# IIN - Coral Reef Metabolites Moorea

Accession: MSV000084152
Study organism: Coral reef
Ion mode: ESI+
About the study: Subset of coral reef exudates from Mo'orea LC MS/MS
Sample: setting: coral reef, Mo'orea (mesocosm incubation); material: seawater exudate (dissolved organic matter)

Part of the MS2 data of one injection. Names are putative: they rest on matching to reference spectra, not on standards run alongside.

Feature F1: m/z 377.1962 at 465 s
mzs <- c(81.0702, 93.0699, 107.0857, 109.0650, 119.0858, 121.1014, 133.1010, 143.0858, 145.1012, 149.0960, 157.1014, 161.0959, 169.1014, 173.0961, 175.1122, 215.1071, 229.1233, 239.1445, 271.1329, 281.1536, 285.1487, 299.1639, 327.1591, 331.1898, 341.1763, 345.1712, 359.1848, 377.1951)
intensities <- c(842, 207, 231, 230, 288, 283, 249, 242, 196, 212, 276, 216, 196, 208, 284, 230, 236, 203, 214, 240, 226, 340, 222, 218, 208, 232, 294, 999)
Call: The ion is C21H29O6+. Confidence 1.00.
Fragment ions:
  81.0702: C6H9+
  93.0699: C7H9+
  107.0857: C8H11+
  109.0650: C7H9O+
  119.0858: C9H11+
  121.1014: C9H13+
  133.1010: C10H13+
  143.0858: C11H11+
  145.1012: C11H13+
  149.0960: C10H13O+
  157.1014: C12H13+
  161.0959: C11H13O+
  169.1014: C13H13+
  173.0961: C12H13O+
  175.1122: C12H15O+
  215.1071: C14H15O2+ (C7H14O4 lost)
  229.1233: C15H17O2+ (C6H12O4 lost)
  271.1329: C17H19O3+ (C4H10O3 lost)
  281.1536: C19H21O2+ (C2H8O4 lost)
  285.1487: C18H21O3+ (C3H8O3 lost)
  299.1639: C19H23O3+ (C2H6O3 lost)
  327.1591: C20H23O4+ (CH6O2 lost)
  331.1898: C20H27O4+ (CH2O2 lost)
  341.1763: C21H25O4+ (2 H2O lost)
  345.1712: C20H25O5+ (CH4O lost)
  359.1848: C21H27O5+ (H2O lost)
  377.1951: C21H29O6+ (precursor)

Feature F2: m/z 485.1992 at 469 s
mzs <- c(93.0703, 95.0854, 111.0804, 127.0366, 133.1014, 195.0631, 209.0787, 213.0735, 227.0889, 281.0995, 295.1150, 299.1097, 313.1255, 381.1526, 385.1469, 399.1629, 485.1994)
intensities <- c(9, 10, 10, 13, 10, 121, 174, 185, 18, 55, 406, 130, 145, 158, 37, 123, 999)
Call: Ion C21H34NaO11+, likely [M+Na]+ of C21H34O11; structure open. Likely class: Carboxylic acids and derivatives. Confidence 0.97.
Fragment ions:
  195.0631: C8H12NaO4+
  209.0787: C9H14NaO4+
  213.0735: C8H14NaO5+
  227.0889: C9H16NaO5+
  281.0995: C12H18NaO6+
  295.1150: C13H20NaO6+ (C8H14O5 lost)
  299.1097: C12H20NaO7+ (C9H14O4 lost)
  313.1255: C13H22NaO7+ (C8H12O4 lost)
  381.1526: C17H26NaO8+ (C4H8O3 lost)
  385.1469: C16H26NaO9+ (C5H8O2 lost)
  399.1629: C17H28NaO9+ (C4H6O2 lost)
  485.1994: C21H34NaO11+ (precursor)
Possible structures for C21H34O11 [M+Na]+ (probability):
  23% COC(=O)CC(C)OC(=O)CC(C)OC(=O)CC(C)OC(=O)CC(C)OC(=O)CC(C)O (in silico)
  77% other

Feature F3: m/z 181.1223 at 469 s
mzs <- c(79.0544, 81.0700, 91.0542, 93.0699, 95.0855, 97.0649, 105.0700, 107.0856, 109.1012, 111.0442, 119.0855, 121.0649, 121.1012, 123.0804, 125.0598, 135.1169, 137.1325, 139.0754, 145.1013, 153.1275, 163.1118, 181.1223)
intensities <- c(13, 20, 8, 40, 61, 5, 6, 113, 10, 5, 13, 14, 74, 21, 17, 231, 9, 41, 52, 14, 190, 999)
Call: Neutral formula C11H16O2 ([M+H]+); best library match Dihydroactinidiolide, SMILES CC1(C)CCCC2(C)OC(=O)C=C12. A positional isomer or stereoisomer could give the same spectrum. Class: Benzofurans.
Fragment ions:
  79.0544: C6H7+ (C5H10O2 lost)
  81.0700: C6H9+ (C5H8O2 lost)
  91.0542: C7H7+ (C4H10O2 lost)
  93.0699: C7H9+ (C4H8O2 lost)
  95.0855: C7H11+ (C4H6O2 lost)
  97.0649: C6H9O+ (C5H8O lost)
  105.0700: C8H9+ (C3H8O2 lost)
  107.0856: C8H11+ (C3H6O2 lost)
  109.1012: C8H13+ (C3H4O2 lost)
  111.0442: C6H7O2+ (C5H10 lost)
  119.0855: C9H11+ (C2H6O2 lost)
  121.0649: C8H9O+ (C3H8O lost)
  121.1012: C9H13+ (C2H4O2 lost)
  123.0804: C8H11O+ (C3H6O lost)
  125.0598: C7H9O2+ (C4H8 lost)
  135.1169: C10H15+ (CH2O2 lost)
  137.1325: C10H17+ (CO2 lost)
  139.0754: C8H11O2+ (C3H6 lost)
  145.1013: C11H13+ (2 H2O lost)
  153.1275: C10H17O+ (CO lost)
  163.1118: C11H15O+ (H2O lost)
  181.1223: C11H17O2+ (precursor)

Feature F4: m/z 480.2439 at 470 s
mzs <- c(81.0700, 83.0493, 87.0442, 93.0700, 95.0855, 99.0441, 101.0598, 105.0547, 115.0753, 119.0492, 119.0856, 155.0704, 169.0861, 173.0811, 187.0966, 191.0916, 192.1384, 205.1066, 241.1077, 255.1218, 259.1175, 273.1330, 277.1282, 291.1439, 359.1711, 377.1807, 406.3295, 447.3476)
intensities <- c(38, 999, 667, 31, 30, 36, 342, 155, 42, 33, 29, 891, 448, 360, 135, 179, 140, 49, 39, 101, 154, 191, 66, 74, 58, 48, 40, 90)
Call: Ion C21H38NO11+, likely [M+NH4]+ of C21H34O11; structure open. Likely class: Carboxylic acids and derivatives. Confidence 1.00.
Fragment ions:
  83.0493: C5H7O+
  87.0442: C4H7O2+
  101.0598: C5H9O2+
  105.0547: C4H9O3+
  115.0753: C6H11O2+
  155.0704: C8H11O3+
  169.0861: C9H13O3+
  173.0811: C8H13O4+
  187.0966: C9H15O4+
  191.0916: C8H15O5+
  192.1384: C12H18NO+
  205.1066: C9H17O5+
  259.1175: C12H19O6+
  273.1330: C13H21O6+
  277.1282: C12H21O7+
  291.1439: C13H23O7+ (C8H15NO4 lost)
  359.1711: C17H27O8+ (C4H11NO3 lost)
  377.1807: C17H29O9+ (C4H9NO2 lost)

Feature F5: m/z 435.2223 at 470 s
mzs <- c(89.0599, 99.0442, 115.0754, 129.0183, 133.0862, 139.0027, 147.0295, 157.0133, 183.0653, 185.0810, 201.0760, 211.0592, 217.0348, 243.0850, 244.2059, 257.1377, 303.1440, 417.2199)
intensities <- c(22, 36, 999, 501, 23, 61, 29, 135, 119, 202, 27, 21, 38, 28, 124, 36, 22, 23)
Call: Ion C20H35O10+, likely [M+H]+ of C20H34O10; structure open. Likely class: Carboxylic acids and derivatives. Confidence 0.93.
Fragment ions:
  115.0754: C6H11O2+
  129.0183: C5H5O4+
  157.0133: C6H5O5+
  183.0653: C9H11O4+
  185.0810: C9H13O4+

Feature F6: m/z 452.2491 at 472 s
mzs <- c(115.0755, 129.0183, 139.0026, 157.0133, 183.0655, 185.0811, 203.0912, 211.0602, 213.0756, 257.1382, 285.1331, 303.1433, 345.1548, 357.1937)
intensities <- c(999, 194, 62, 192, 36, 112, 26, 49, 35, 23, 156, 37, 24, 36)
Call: Ion C20H38NO10+, likely [M+NH4]+ of C20H34O10; structure open. Likely class: Carboxylic acids and derivatives. Confidence 0.97.
Fragment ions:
  115.0755: C6H11O2+
  129.0183: C5H5O4+
  157.0133: C6H5O5+
  185.0811: C9H13O4+
  211.0602: C10H11O5+

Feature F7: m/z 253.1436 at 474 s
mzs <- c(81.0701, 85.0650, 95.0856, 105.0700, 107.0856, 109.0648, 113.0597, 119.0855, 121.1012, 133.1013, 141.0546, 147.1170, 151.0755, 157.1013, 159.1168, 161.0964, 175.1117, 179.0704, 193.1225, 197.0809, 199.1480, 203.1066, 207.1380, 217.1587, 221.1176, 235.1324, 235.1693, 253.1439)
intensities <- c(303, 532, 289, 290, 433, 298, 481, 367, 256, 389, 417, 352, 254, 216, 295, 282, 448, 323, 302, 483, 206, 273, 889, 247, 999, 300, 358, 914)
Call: Ion C14H21O4+, likely [M+H]+ of C14H20O4; structure open. Confidence 0.86.
Fragment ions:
  81.0701: C6H9+ (C8H12O4 lost)
  85.0650: C5H9O+ (C9H12O3 lost)
  95.0856: C7H11+ (C7H10O4 lost)
  105.0700: C8H9+ (C6H12O4 lost)
  107.0856: C8H11+ (C6H10O4 lost)
  109.0648: C7H9O+ (C7H12O3 lost)
  113.0597: C6H9O2+ (C8H12O2 lost)
  119.0855: C9H11+ (C5H10O4 lost)
  121.1012: C9H13+ (C5H8O4 lost)
  133.1013: C10H13+ (C4H8O4 lost)
  141.0546: C7H9O3+ (C7H12O lost)
  147.1170: C11H15+ (C3H6O4 lost)
  151.0755: C9H11O2+ (C5H10O2 lost)
  157.1013: C12H13+ (C2H8O4 lost)
  159.1168: C12H15+ (C2H6O4 lost)
  161.0964: C11H13O+ (C3H8O3 lost)
  175.1117: C12H15O+ (C2H6O3 lost)
  179.0704: C10H11O3+ (C4H10O lost)
  193.1225: C12H17O2+ (C2H4O2 lost)
  197.0809: C10H13O4+ (C4H8 lost)
  203.1066: C13H15O2+ (CH6O2 lost)
  207.1380: C13H19O2+ (CH2O2 lost)
  221.1176: C13H17O3+ (CH4O lost)
  235.1324: C14H19O3+ (H2O lost)
  253.1439: C14H21O4+ (precursor)

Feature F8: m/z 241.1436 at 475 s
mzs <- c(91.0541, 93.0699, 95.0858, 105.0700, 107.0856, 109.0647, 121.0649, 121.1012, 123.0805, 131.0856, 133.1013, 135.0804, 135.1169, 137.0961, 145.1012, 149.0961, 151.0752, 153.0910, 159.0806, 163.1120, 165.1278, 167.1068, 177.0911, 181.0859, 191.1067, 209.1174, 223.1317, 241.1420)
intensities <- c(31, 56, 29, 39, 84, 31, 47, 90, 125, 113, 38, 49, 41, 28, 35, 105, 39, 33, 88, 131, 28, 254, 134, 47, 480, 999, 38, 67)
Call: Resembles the [M+H]+ spectrum of Methyl jasmonate (CCC=CCC1C(=O)CCC1CC(=O)OC, m/z 225.1485); the precursor differs by +O. Ion C13H21O4+, neutral C13H20O4. The link is tentative.
Fragment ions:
  91.0541: C7H7+ (C6H14O4 lost)
  93.0699: C7H9+ (C6H12O4 lost)
  95.0858: C7H11+ (C6H10O4 lost)
  105.0700: C8H9+ (C5H12O4 lost)
  107.0856: C8H11+ (C5H10O4 lost)
  109.0647: C7H9O+ (C6H12O3 lost)
  121.0649: C8H9O+ (C5H12O3 lost)
  121.1012: C9H13+ (C4H8O4 lost)
  123.0805: C8H11O+ (C5H10O3 lost)
  131.0856: C10H11+ (C3H10O4 lost)
  133.1013: C10H13+ (C3H8O4 lost)
  135.0804: C9H11O+ (C4H10O3 lost)
  137.0961: C9H13O+ (C4H8O3 lost)
  149.0961: C10H13O+ (C3H8O3 lost)
  151.0752: C9H11O2+ (C4H10O2 lost)
  163.1120: C11H15O+ (C2H6O3 lost)
  165.1278: C11H17O+ (C2H4O3 lost)
  167.1068: C10H15O2+ (C3H6O2 lost)
  181.0859: C10H13O3+ (C3H8O lost)
  191.1067: C12H15O2+ (CH6O2 lost)
  209.1174: C12H17O3+ (CH4O lost)
  241.1420: C13H21O4+ (precursor)

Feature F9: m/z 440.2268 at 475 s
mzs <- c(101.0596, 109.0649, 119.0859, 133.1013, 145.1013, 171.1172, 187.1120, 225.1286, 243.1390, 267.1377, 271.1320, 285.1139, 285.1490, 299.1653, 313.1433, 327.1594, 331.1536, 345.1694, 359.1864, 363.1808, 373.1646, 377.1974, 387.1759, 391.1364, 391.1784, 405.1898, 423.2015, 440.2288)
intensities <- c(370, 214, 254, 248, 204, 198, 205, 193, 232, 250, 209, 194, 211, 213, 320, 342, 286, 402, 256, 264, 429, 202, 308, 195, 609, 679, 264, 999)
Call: Ion C22H34NO8+, likely [M+NH4]+ of C22H30O8; structure open. Confidence 0.94.
Fragment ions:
  101.0596: C5H9O2+
  109.0649: C7H9O+
  119.0859: C9H11+
  133.1013: C10H13+
  145.1013: C11H13+
  171.1172: C13H15+
  187.1120: C13H15O+
  243.1390: C16H19O2+ (C6H15NO6 lost)
  299.1653: C19H23O3+ (C3H11NO5 lost)
  313.1433: C19H21O4+ (C3H13NO4 lost)
  327.1594: C20H23O4+ (C2H11NO4 lost)
  331.1536: C19H23O5+ (C3H11NO3 lost)
  345.1694: C20H25O5+ (C2H9NO3 lost)
  359.1864: C21H27O5+ (CH7NO3 lost)
  363.1808: C20H27O6+ (C2H7NO2 lost)
  373.1646: C21H25O6+ (CH9NO2 lost)
  377.1974: C21H29O6+ (CH5NO2 lost)
  405.1898: C22H29O7+ (H2O + NH3 lost)
  423.2015: C22H31O8+ (NH3 lost)
  440.2288: C22H34NO8+ (precursor)

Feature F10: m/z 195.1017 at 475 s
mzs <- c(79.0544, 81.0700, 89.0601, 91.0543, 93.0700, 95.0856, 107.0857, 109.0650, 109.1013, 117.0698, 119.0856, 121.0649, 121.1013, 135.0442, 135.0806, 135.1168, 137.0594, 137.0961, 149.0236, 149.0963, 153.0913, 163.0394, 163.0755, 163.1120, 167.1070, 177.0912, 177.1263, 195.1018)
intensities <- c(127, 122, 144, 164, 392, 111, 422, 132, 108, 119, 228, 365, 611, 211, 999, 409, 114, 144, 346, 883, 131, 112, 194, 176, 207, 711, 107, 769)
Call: Ion C11H15O3+, likely [M+H]+ of C11H14O3; structure open. Confidence 0.86.
Fragment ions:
  79.0544: C6H7+ (C5H8O3 lost)
  81.0700: C6H9+ (C5H6O3 lost)
  91.0543: C7H7+ (C4H8O3 lost)
  93.0700: C7H9+ (C4H6O3 lost)
  95.0856: C7H11+ (C4H4O3 lost)
  107.0857: C8H11+ (C3H4O3 lost)
  109.0650: C7H9O+ (C4H6O2 lost)
  109.1013: C8H13+ (C3H2O3 lost)
  117.0698: C9H9+ (C2H6O3 lost)
  119.0856: C9H11+ (C2H4O3 lost)
  121.0649: C8H9O+ (C3H6O2 lost)
  121.1013: C9H13+ (C2H2O3 lost)
  135.0442: C8H7O2+ (C3H8O lost)
  135.0806: C9H11O+ (C2H4O2 lost)
  137.0594: C8H9O2+ (C3H6O lost)
  137.0961: C9H13O+ (C2H2O2 lost)
  149.0963: C10H13O+ (CH2O2 lost)
  153.0913: C9H13O2+ (C2H2O lost)
  163.0755: C10H11O2+ (CH4O lost)
  167.1070: C10H15O2+ (CO lost)
  177.0912: C11H13O2+ (H2O lost)
  195.1018: C11H15O3+ (precursor)

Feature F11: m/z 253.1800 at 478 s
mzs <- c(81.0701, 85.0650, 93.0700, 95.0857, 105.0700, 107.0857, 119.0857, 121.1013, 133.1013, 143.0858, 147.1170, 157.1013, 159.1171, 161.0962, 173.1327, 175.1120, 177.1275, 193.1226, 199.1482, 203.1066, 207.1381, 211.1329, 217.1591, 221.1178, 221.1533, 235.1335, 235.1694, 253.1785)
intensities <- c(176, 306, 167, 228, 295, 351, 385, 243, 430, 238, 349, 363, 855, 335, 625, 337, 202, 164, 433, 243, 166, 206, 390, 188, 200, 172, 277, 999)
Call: Formula C15H24O3, ion [M+H]+. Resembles ilicic acid (C=C(C(=O)O)C1CCC2(C)CCCC(C)(O)C2C1) but not peak for peak; possibly an isomer. Belongs to Prenol lipids.
Fragment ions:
  81.0701: C6H9+ (C9H16O3 lost)
  85.0650: C5H9O+ (C10H16O2 lost)
  93.0700: C7H9+ (C8H16O3 lost)
  95.0857: C7H11+ (C8H14O3 lost)
  105.0700: C8H9+ (C7H16O3 lost)
  107.0857: C8H11+ (C7H14O3 lost)
  119.0857: C9H11+ (C6H14O3 lost)
  121.1013: C9H13+ (C6H12O3 lost)
  133.1013: C10H13+ (C5H12O3 lost)
  147.1170: C11H15+ (C4H10O3 lost)
  157.1013: C12H13+ (C3H12O3 lost)
  159.1171: C12H15+ (C3H10O3 lost)
  173.1327: C13H17+ (C2H8O3 lost)
  177.1275: C12H17O+ (C3H8O2 lost)
  199.1482: C15H19+ (3 H2O lost)
  217.1591: C15H21O+ (2 H2O lost)
  235.1694: C15H23O2+ (H2O lost)
  253.1785: C15H25O3+ (precursor)

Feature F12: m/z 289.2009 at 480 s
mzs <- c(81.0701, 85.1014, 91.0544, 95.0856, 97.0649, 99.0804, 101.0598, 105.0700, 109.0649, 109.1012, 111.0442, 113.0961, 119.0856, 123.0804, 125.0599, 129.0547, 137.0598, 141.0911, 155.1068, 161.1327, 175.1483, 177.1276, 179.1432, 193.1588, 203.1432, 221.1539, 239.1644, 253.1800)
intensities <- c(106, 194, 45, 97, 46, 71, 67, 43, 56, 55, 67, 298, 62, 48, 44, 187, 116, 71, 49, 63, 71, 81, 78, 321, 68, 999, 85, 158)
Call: Ion C15H29O5+, likely [M+H]+ of C15H28O5; structure open. Confidence 1.00.
Fragment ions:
  81.0701: C6H9+
  85.1014: C6H13+
  91.0544: C7H7+ (C8H22O5 lost)
  95.0856: C7H11+ (C8H18O5 lost)
  97.0649: C6H9O+ (C9H20O4 lost)
  99.0804: C6H11O+ (C9H18O4 lost)
  101.0598: C5H9O2+ (C10H20O3 lost)
  105.0700: C8H9+ (C7H20O5 lost)
  109.0649: C7H9O+ (C8H20O4 lost)
  109.1012: C8H13+ (C7H16O5 lost)
  111.0442: C6H7O2+ (C9H22O3 lost)
  113.0961: C7H13O+ (C8H16O4 lost)
  119.0856: C9H11+ (C6H18O5 lost)
  123.0804: C8H11O+ (C7H18O4 lost)
  125.0599: C7H9O2+ (C8H20O3 lost)
  129.0547: C6H9O3+ (C9H20O2 lost)
  137.0598: C8H9O2+ (C7H20O3 lost)
  141.0911: C8H13O2+ (C7H16O3 lost)
  155.1068: C9H15O2+ (C6H14O3 lost)
  161.1327: C12H17+ (C3H12O5 lost)
  175.1483: C13H19+ (C2H10O5 lost)
  177.1276: C12H17O+ (C3H12O4 lost)
  179.1432: C12H19O+ (C3H10O4 lost)
  193.1588: C13H21O+ (C2H8O4 lost)
  203.1432: C14H19O+ (CH10O4 lost)
  221.1539: C14H21O2+ (CH8O3 lost)
  239.1644: C14H23O3+ (CH6O2 lost)
  253.1800: C15H25O3+ (2 H2O lost)

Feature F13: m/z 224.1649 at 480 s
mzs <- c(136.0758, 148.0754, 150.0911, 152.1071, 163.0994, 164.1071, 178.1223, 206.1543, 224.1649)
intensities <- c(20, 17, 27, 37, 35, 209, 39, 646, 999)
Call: Ion C13H22NO2+, likely [M+H]+ of C13H21NO2; structure open. Confidence 0.87.
Fragment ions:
  150.0911: C9H12NO+ (C4H10O lost)
  152.1071: C9H14NO+ (C4H8O lost)
  164.1071: C10H14NO+ (C3H8O lost)
  178.1223: C11H16NO+ (C2H6O lost)
  206.1543: C13H20NO+ (H2O lost)
  224.1649: C13H22NO2+ (precursor)

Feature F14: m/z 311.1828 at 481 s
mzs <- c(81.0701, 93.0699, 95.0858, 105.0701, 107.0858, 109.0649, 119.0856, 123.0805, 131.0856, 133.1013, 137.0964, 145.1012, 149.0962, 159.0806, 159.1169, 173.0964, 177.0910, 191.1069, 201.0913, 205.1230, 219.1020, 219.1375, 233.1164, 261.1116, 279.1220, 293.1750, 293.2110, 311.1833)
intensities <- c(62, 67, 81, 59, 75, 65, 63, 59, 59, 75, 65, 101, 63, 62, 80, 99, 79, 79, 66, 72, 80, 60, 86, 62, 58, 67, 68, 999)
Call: The ion is C15H28NaO5+. Another ion of the same compound would help confirm this. Confidence 0.94.
Fragment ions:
  81.0701: C6H9+
  93.0699: C7H9+
  95.0858: C7H11+
  105.0701: C8H9+
  107.0858: C8H11+
  109.0649: C7H9O+
  119.0856: C9H11+ (C6H17NaO5 lost)
  123.0805: C8H11O+ (C7H17NaO4 lost)
  131.0856: C10H11+ (C5H17NaO5 lost)
  133.1013: C10H13+ (C5H15NaO5 lost)
  137.0964: C9H13O+ (C6H15NaO4 lost)
  145.1012: C11H13+ (C4H15NaO5 lost)
  149.0962: C10H13O+ (C5H15NaO4 lost)
  159.0806: C11H11O+ (C4H17NaO4 lost)
  159.1169: C12H15+ (C3H13NaO5 lost)
  173.0964: C12H13O+ (C3H15NaO4 lost)
  191.1069: C12H15O2+ (C3H13NaO3 lost)
  205.1230: C13H17O2+ (C2H11NaO3 lost)
  219.1375: C14H19O2+ (CH9NaO3 lost)
  311.1833: C15H28NaO5+ (precursor)

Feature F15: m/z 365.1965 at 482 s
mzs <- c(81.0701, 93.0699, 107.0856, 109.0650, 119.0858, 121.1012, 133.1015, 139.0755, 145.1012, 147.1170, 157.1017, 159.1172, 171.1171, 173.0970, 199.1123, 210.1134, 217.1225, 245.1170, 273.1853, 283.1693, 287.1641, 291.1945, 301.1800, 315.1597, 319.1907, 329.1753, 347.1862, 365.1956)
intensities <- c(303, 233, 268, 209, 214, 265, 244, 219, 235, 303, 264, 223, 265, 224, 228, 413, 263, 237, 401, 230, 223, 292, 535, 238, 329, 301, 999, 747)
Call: Ion C20H29O6+, likely [M+H]+ of C20H28O6; structure open. Confidence 0.93.
Fragment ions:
  81.0701: C6H9+
  93.0699: C7H9+
  107.0856: C8H11+
  109.0650: C7H9O+
  119.0858: C9H11+
  121.1012: C9H13+
  133.1015: C10H13+
  139.0755: C8H11O2+
  145.1012: C11H13+
  147.1170: C11H15+
  157.1017: C12H13+
  159.1172: C12H15+
  171.1171: C13H15+ (C7H14O6 lost)
  173.0970: C12H13O+ (C8H16O5 lost)
  199.1123: C14H15O+ (C6H14O5 lost)
  217.1225: C14H17O2+ (C6H12O4 lost)
  245.1170: C15H17O3+ (C5H12O3 lost)
  273.1853: C18H25O2+ (C2H4O4 lost)
  283.1693: C19H23O2+ (CH6O4 lost)
  287.1641: C18H23O3+ (C2H6O3 lost)
  301.1800: C19H25O3+ (CH2O2 + H2O lost)
  315.1597: C19H23O4+ (CH6O2 lost)
  319.1907: C19H27O4+ (CH2O2 lost)
  329.1753: C20H25O4+ (2 H2O lost)
  347.1862: C20H27O5+ (H2O lost)
  365.1956: C20H29O6+ (precursor)

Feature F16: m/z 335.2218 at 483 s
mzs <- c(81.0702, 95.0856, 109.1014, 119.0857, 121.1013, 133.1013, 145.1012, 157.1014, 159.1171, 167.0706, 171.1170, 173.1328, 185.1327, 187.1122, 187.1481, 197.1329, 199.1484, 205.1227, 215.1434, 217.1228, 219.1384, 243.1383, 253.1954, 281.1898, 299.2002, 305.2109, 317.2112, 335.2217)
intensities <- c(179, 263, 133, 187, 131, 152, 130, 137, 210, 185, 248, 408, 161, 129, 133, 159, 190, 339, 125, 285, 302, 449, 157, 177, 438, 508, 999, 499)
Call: The ion is C20H31O4+. Confidence 1.00.
Fragment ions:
  81.0702: C6H9+
  95.0856: C7H11+
  109.1014: C8H13+
  119.0857: C9H11+
  121.1013: C9H13+
  133.1013: C10H13+
  145.1012: C11H13+ (C9H18O4 lost)
  157.1014: C12H13+ (C8H18O4 lost)
  159.1171: C12H15+ (C8H16O4 lost)
  167.0706: C9H11O3+ (C11H20O lost)
  171.1170: C13H15+ (C7H16O4 lost)
  173.1328: C13H17+ (C7H14O4 lost)
  185.1327: C14H17+ (C6H14O4 lost)
  187.1122: C13H15O+ (C7H16O3 lost)
  187.1481: C14H19+ (C6H12O4 lost)
  199.1484: C15H19+ (C5H12O4 lost)
  205.1227: C13H17O2+ (C7H14O2 lost)
  215.1434: C15H19O+ (C5H12O3 lost)
  217.1228: C14H17O2+ (C6H14O2 lost)
  219.1384: C14H19O2+ (C6H12O2 lost)
  253.1954: C19H25+ (CH6O4 lost)
  281.1898: C20H25O+ (3 H2O lost)
  299.2002: C20H27O2+ (2 H2O lost)
  305.2109: C19H29O3+ (CH2O lost)
  317.2112: C20H29O3+ (H2O lost)
  335.2217: C20H31O4+ (precursor)

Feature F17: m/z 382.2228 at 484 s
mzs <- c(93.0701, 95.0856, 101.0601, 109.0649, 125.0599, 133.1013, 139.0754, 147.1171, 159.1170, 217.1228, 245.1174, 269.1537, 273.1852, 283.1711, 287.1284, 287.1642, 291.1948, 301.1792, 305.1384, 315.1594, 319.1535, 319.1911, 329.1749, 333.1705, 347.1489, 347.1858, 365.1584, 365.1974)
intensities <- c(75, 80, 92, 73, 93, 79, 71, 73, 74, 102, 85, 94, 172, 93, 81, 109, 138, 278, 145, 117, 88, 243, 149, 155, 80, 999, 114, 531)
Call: Ion C20H32NO6+, likely [M+NH4]+ of C20H28O6; structure open. Confidence 0.97.
Fragment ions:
  93.0701: C7H9+
  95.0856: C7H11+
  101.0601: C5H9O2+
  109.0649: C7H9O+
  125.0599: C7H9O2+
  133.1013: C10H13+
  139.0754: C8H11O2+
  147.1171: C11H15+
  159.1170: C12H15+
  217.1228: C14H17O2+ (C6H15NO4 lost)
  269.1537: C18H21O2+ (C2H11NO4 lost)
  273.1852: C18H25O2+ (C2H7NO4 lost)
  287.1284: C17H19O4+ (C3H13NO2 lost)
  287.1642: C18H23O3+ (C2H9NO3 lost)
  291.1948: C18H27O3+ (C2H5NO3 lost)
  301.1792: C19H25O3+ (CH7NO3 lost)
  305.1384: C17H21O5+ (C3H11NO lost)
  315.1594: C19H23O4+ (CH9NO2 lost)
  319.1535: C18H23O5+ (C2H9NO lost)
  319.1911: C19H27O4+ (CH5NO2 lost)
  329.1749: C20H25O4+ (2 H2O + NH3 lost)
  333.1705: C19H25O5+ (CH7NO lost)
  347.1858: C20H27O5+ (H2O + NH3 lost)
  365.1974: C20H29O6+ (NH3 lost)

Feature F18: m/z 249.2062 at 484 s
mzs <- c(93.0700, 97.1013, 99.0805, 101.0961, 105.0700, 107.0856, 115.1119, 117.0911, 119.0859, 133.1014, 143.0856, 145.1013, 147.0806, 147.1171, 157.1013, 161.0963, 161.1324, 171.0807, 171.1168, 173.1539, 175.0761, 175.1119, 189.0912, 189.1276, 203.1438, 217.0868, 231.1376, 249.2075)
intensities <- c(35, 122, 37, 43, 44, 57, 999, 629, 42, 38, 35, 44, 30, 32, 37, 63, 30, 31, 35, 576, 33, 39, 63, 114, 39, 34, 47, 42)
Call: Ion C13H29O4+, likely [M+H]+ of C13H28O4; structure open. Likely class: Organooxygen compounds. Confidence 0.99.
Fragment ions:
  97.1013: C7H13+ (C6H16O4 lost)
  101.0961: C6H13O+ (C7H16O3 lost)
  105.0700: C8H9+ (C5H20O4 lost)
  107.0856: C8H11+ (C5H18O4 lost)
  115.1119: C7H15O+ (C6H14O3 lost)
  117.0911: C6H13O2+ (C7H16O2 lost)
  119.0859: C9H11+ (C4H18O4 lost)
  173.1539: C10H21O2+ (C3H8O2 lost)
  249.2075: C13H29O4+ (precursor)

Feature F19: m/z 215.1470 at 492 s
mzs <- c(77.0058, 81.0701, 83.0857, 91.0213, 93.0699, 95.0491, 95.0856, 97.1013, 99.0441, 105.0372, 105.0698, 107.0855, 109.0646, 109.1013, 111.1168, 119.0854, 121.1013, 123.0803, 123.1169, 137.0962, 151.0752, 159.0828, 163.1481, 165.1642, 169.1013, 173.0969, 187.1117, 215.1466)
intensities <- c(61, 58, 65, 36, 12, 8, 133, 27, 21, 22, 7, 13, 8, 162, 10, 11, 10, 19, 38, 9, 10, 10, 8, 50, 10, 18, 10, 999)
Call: Ion C12H23OS+, likely [M+H]+ of C12H22OS; structure open. Confidence 0.91.
Fragment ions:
  77.0058: C2H5OS+ (C10H18 lost)
  81.0701: C6H9+ (C6H14OS lost)
  83.0857: C6H11+ (C6H12OS lost)
  91.0213: C3H7OS+ (C9H16 lost)
  93.0699: C7H9+ (C5H14OS lost)
  95.0491: C6H7O+ (C6H16S lost)
  95.0856: C7H11+ (C5H12OS lost)
  97.1013: C7H13+ (C5H10OS lost)
  105.0372: C4H9OS+ (C8H14 lost)
  105.0698: C8H9+ (C4H14OS lost)
  107.0855: C8H11+ (C4H12OS lost)
  109.0646: C7H9O+ (C5H14S lost)
  109.1013: C8H13+ (C4H10OS lost)
  111.1168: C8H15+ (C4H8OS lost)
  119.0854: C9H11+ (C3H12OS lost)
  121.1013: C9H13+ (C3H10OS lost)
  123.0803: C8H11O+ (C4H12S lost)
  123.1169: C9H15+ (C3H8OS lost)
  137.0962: C9H13O+ (C3H10S lost)
  163.1481: C12H19+ (H4OS lost)
  165.1642: C12H21+ (H2OS lost)
  215.1466: C12H23OS+ (precursor)

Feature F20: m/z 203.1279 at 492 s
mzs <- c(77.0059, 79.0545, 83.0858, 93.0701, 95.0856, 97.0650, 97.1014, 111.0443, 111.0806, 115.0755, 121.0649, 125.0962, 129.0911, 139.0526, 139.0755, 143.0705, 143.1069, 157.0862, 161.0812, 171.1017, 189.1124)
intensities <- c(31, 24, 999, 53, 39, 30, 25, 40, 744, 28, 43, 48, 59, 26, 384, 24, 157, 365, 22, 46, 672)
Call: Ion C10H19O4+, likely [M+H]+ of C10H18O4; structure open. Likely class: Fatty Acyls. Confidence 0.99.
Fragment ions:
  83.0858: C6H11+ (C4H8O4 lost)
  93.0701: C7H9+ (C3H10O4 lost)
  111.0806: C7H11O+ (C3H8O3 lost)
  121.0649: C8H9O+ (C2H10O3 lost)
  125.0962: C8H13O+ (C2H6O3 lost)
  129.0911: C7H13O2+ (C3H6O2 lost)
  139.0755: C8H11O2+ (C2H8O2 lost)
  143.1069: C8H15O2+ (C2H4O2 lost)
  157.0862: C8H13O3+ (C2H6O lost)
  171.1017: C9H15O3+ (CH4O lost)
  189.1124: C9H17O4+ (CH2 lost)
Possible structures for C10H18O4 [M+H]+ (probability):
  18% 8-ethoxy-8-oxooctanoic acid, CCOC(=O)CCCCCCC(=O)O
  13% Dimethyl suberate, COC(=O)CCCCCCC(=O)OC
  9% Sebacic acid, O=C(O)CCCCCCCCC(=O)O
  8% COC(=O)CCCCCCCC(=O)O
  52% other
